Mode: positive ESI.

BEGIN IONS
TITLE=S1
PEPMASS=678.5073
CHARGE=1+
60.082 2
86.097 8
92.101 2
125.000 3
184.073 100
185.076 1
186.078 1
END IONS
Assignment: Level 3: PC 28:0 | C36H72NO8P | [M+H]+. Only the total of carbons and double bonds is known. RT 151 s. Energy setting: 30.
Annotated peaks: 86.097: C5H12N+; 184.073: C5H15NO4P+

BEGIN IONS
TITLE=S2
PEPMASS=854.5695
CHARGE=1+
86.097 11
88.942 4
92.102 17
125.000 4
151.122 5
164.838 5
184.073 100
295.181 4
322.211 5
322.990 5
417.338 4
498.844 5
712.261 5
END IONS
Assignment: Fragments are those of a phosphatidylcholine. Mass fits PC 42:10, C50H80NO8P, as [M+H]+. Sum composition; the individual chains are not resolved. RT 159 s. Energy setting: 30.
Annotated peaks: 86.097: C5H12N+; 125.000: C2H6O4P+; 184.073: C5H15NO4P+; 417.338: C27H45O3+

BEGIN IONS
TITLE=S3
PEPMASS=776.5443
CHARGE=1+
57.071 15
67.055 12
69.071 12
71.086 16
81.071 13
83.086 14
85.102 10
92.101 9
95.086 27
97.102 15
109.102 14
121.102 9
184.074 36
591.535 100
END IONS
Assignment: Fragments are those of a phosphatidylserine. Mass fits PS 35:1, C41H78NO10P, as [M+H]+. RT 156 s. Energy setting: 30.
Annotated peaks: 57.071: C4H9+; 67.055: C5H7+; 69.071: C5H9+; 71.086: C5H11+; 81.071: C6H9+; 83.086: C6H11+; 85.102: C6H13+; 95.086: C7H11+; 97.102: C7H13+; 109.102: C8H13+; 121.102: C9H13+

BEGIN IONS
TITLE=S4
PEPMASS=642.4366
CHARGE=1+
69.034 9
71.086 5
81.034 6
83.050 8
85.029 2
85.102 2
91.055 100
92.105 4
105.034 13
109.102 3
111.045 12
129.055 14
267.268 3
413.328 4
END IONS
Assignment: Likely formula C38H56O7 ([M+NH4]+, ion C38H60NO7+). RT 159 s. Energy setting: 30.
Possible structures for C38H56O7 [M+NH4]+ (probability): 0.11 CCCCCCCCCCCCCCCCCC(=O)OCC(O)C1OC(c2ccccc2)OC2COC(c3ccccc3)OC21; 0.04 CC(C)CCCCCCCCCCCCCCC(=O)OCC(O)C1OC(c2ccccc2)OC2COC(c3ccccc3)OC21; 0.85 none of these
Annotated peaks: 69.034: C4H5O+; 71.086: C5H11+; 81.034: C5H5O+; 83.050: C5H7O+; 91.055: C7H7+; 105.034: C7H5O+; 111.045: C6H7O2+; 129.055: C6H9O3+; 413.328: C24H45O5+

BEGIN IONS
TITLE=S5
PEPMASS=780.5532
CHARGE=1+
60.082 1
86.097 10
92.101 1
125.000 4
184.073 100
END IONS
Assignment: Level 3: PC 36:5 | C44H78NO8P | [M+H]+. Sum composition; the individual chains are not resolved. RT 162 s. Energy setting: 30.
Annotated peaks: 86.097: C5H12N+; 184.073: C5H15NO4P+

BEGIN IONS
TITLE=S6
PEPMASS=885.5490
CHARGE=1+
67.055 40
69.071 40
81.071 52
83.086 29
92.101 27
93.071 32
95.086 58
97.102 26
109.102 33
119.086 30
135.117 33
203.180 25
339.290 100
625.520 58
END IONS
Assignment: Likely formula C47H81O13P ([M+H]+, ion C47H82O13P+). RT 147 s. Energy setting: 30.
Annotated peaks: 67.055: C5H7+; 69.071: C5H9+; 81.071: C6H9+; 83.086: C6H11+; 93.071: C7H9+; 95.086: C7H11+; 97.102: C7H13+; 109.102: C8H13+; 119.086: C9H11+; 135.117: C10H15+; 203.180: C15H23+; 339.290: C21H39O3+

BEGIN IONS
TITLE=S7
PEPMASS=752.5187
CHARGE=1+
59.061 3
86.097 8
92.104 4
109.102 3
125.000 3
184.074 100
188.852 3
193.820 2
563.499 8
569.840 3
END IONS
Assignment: Lipid PC 34:5 (C42H74NO8P, [M+H]+); chains and positions are not fixed. RT 150 s. Energy setting: 30.
Annotated peaks: 86.097: C5H12N+; 184.074: C5H15NO4P+

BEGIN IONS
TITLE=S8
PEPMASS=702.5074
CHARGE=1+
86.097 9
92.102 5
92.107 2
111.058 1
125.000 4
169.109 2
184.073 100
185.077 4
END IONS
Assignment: Level 3: PC 30:2 | C38H72NO8P | [M+H]+. Sum composition; the individual chains are not resolved. RT 151 s. Energy setting: 30.
Annotated peaks: 86.097: C5H12N+; 125.000: C2H6O4P+; 184.073: C5H15NO4P+

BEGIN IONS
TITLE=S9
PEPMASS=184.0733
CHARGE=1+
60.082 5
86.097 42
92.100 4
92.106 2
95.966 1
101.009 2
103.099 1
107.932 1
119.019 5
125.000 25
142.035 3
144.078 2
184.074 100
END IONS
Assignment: The ion is C5H15NO4P+. May be an in-source fragment. RT 161 s. Energy setting: 30.
Annotated peaks: 60.082: C3H10N+; 86.097: C5H12N+ (loss of H3PO4); 125.000: C2H6O4P+ (loss of C3H9N); 184.074: precursor

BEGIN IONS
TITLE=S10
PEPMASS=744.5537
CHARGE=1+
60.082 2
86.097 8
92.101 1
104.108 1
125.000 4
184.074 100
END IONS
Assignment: The ion is C41H79NO8P+. Class: Glycerophospholipids. RT 160 s. Energy setting: 30.
Annotated peaks: 86.097: C5H12N+; 184.074: C5H15NO4P+

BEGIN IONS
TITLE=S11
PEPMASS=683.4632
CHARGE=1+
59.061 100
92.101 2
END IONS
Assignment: The ion is C40H63N2O7+. Another ion of the same compound would help confirm this. RT 157 s. Energy setting: 30.
Annotated peaks: 59.061: C2H7N2+

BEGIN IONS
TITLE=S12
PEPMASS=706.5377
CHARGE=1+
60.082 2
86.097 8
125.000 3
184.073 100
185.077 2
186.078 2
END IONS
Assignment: Level 3: PC 30:0 | C38H76NO8P | [M+H]+. RT 159 s. Energy setting: 30.
Annotated peaks: 86.097: C5H12N+; 184.073: C5H15NO4P+

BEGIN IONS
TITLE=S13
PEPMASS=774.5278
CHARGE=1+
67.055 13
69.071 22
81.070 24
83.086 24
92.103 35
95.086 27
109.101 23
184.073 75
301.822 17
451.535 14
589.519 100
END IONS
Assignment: Level 3: PS 35:2 | C41H76NO10P | [M+H]+. Sum composition; the individual chains are not resolved. RT 149 s. Energy setting: 30.
Annotated peaks: 67.055: C5H7+; 69.071: C5H9+; 81.070: C6H9+; 83.086: C6H11+; 95.086: C7H11+; 109.101: C8H13+

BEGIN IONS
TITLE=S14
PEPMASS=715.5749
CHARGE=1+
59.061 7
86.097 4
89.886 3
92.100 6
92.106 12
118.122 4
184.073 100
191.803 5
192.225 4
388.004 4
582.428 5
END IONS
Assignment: Fragments are those of a sphingomyelin. Mass fits SM 35:2;O2, C40H79N2O6P, as [M+H]+. Only the total of carbons and double bonds is known. RT 159 s. Energy setting: 30.
Annotated peaks: 59.061: C2H7N2+; 86.097: C5H12N+; 184.073: C5H15NO4P+

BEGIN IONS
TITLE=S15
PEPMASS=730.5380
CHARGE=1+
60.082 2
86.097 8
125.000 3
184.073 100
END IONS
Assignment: The ion is C40H77NO8P+. Class: Glycerophospholipids. RT 156 s. Energy setting: 30.
Annotated peaks: 86.097: C5H12N+; 184.073: C5H15NO4P+

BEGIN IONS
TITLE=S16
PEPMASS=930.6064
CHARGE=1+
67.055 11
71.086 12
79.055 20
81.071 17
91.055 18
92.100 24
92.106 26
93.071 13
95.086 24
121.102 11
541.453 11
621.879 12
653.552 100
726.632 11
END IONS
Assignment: Level 3: PI 40:5 | C49H85O13P | [M+NH4]+. RT 155 s. Energy setting: 30.
Annotated peaks: 67.055: C5H7+; 71.086: C5H11+; 79.055: C6H7+; 81.071: C6H9+; 91.055: C7H7+; 93.071: C7H9+; 95.086: C7H11+; 121.102: C9H13+; 541.453: C35H59NO3+•

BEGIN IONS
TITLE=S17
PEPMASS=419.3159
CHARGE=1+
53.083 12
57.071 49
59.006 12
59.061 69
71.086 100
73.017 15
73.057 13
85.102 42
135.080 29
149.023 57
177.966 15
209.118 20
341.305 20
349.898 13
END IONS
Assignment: Likely formula C26H42O4 ([M+H]+, ion C26H43O4+). RT 147 s. Energy setting: 30.
Possible structures for C26H42O4 [M+H]+ (probability): 0.30 Maxacalcitol, C=C1C(=CC=C2CCCC3(C)C2CCC3C(C)OCCC(C)(C)O)CC(O)CC1O; 0.18 Diisononyl phthalate, CC(C)CCCCCCOC(=O)c1ccccc1C(=O)OCCCCCCC(C)C; 0.07 Bis(3,5,5-trimethylhexyl) phthalate, CC(CCOC(=O)c1ccccc1C(=O)OCCC(C)CC(C)(C)C)CC(C)(C)C; 0.03 Octyl decyl phthalate, CCCCCCCCCCOC(=O)c1ccccc1C(=O)OCCCCCCCC; 0.03 CC(C)CCCCCCCOC(=O)c1ccccc1C(=O)OCCCCCC(C)C; 0.39 none of these
Annotated peaks: 57.071: C4H9+; 71.086: C5H11+; 85.102: C6H13+; 135.080: C9H11O+; 149.023: C8H5O3+; 209.118: C12H17O3+

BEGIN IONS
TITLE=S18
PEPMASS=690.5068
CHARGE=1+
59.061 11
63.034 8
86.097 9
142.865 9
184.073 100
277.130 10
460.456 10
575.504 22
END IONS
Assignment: Lipid: PC 29:1 (C37H72NO8P, [M+H]+). RT 151 s. Energy setting: 30.
Annotated peaks: 86.097: C5H12N+; 184.073: C5H15NO4P+

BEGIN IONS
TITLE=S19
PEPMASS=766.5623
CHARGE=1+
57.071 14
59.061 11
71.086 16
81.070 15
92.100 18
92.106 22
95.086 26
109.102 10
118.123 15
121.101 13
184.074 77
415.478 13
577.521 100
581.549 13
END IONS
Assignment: Precursor ion composition C40H81NO10P+; no structure assigned. RT 158 s. Energy setting: 30.
Annotated peaks: 57.071: C4H9+; 71.086: C5H11+; 81.070: C6H9+; 95.086: C7H11+; 109.102: C8H13+; 118.123: C6H16NO+; 121.101: C9H13+; 184.074: C5H15NO4P+; 577.521: C37H69O4+

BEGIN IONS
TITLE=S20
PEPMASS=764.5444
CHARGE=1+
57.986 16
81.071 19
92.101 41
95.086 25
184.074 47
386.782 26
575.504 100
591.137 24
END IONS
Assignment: [M+NH4]+ of PG 34:2, C40H75O10P (rule-based lipid annotation). Sum composition; the individual chains are not resolved. RT 148 s. Energy setting: 30.
Annotated peaks: 81.071: C6H9+; 95.086: C7H11+

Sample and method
Sample origin: Homo sapiens
Acquired on: Thermo Q Exactive Orbitrap
Method: positive ion mode, C18 reversed phase
Strain: A375
Material: melanoma cells
Extract: methanol
Sample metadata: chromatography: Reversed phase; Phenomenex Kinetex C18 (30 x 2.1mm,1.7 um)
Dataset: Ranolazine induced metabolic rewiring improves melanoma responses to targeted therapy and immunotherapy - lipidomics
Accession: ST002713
